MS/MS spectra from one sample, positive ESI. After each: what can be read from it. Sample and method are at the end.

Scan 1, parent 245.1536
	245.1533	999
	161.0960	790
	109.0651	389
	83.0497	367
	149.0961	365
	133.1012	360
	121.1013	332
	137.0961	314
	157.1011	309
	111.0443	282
The ion is C16H21O2+. Estimated probability 1.00. Eluted at 9.2 min.
Annotated peaks: 83.0497 = C5H7O+; 109.0651 = C7H9O+; 111.0443 = C6H7O2+; 137.0961 = C9H13O+; 157.1011 = C12H13+ (C4H8O2 lost); 161.0960 = C11H13O+ (C5H8O lost); 245.1533 = precursor

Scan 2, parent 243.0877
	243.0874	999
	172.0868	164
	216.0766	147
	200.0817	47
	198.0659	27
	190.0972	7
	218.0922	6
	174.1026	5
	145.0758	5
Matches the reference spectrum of lumichrome. Formula C12H10N4O2, ion [M+H]+, structure [nH]1c(=O)[nH]c(=O)c2nc3cc(C)c(C)cc3nc12. Compound class: Organoheterocyclic compounds > Pteridines and derivatives. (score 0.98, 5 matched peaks). Eluted at 9.2 min.
Annotated peaks: 172.0868 = C10H10N3+ (C2HNO2 lost); 198.0659 = C11H8N3O+ (CH3NO lost); 200.0817 = C11H10N3O+ (HNCO lost); 216.0766 = C11H10N3O2+ (HCN lost); 243.0874 = precursor

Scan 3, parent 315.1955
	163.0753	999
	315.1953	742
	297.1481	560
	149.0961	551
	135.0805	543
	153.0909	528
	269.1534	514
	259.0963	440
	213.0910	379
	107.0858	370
The ion is C20H27O3+. Estimated probability 1.00. Eluted at 9.2 min.
Annotated peaks: 107.0858 = C8H11+; 153.0909 = C9H13O2+; 163.0753 = C10H11O2+; 213.0910 = C14H13O2+; 269.1534 = C18H21O2+ (C2H6O lost); 315.1953 = precursor

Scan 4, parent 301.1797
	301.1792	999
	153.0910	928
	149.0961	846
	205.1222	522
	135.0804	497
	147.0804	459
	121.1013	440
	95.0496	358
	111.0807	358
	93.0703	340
The ion is C19H25O3+. Estimated probability 1.00. Eluted at 9.2 min.
Annotated peaks: 93.0703 = C7H9+; 95.0496 = C6H7O+; 111.0807 = C7H11O+; 147.0804 = C10H11O+; 153.0910 = C9H13O2+; 205.1222 = C13H17O2+ (C6H8O lost); 301.1792 = precursor

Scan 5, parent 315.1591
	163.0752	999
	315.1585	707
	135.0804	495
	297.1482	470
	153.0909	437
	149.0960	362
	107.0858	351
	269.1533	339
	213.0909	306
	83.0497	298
The ion is C19H23O4+. Estimated probability 1.00. Eluted at 9.2 min.
Annotated peaks: 83.0497 = C5H7O+; 107.0858 = C8H11+; 153.0909 = C9H13O2+; 163.0752 = C10H11O2+; 213.0909 = C14H13O2+; 269.1533 = C18H21O2+ (CH2O2 lost); 297.1482 = C19H21O3+ (H2O lost); 315.1585 = precursor

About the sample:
Study organism: Bacillariophyta
Acquired on: Q Exactive
Preparation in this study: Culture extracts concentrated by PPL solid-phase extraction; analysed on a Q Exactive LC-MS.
Extract: PPL solid-phase extraction
Data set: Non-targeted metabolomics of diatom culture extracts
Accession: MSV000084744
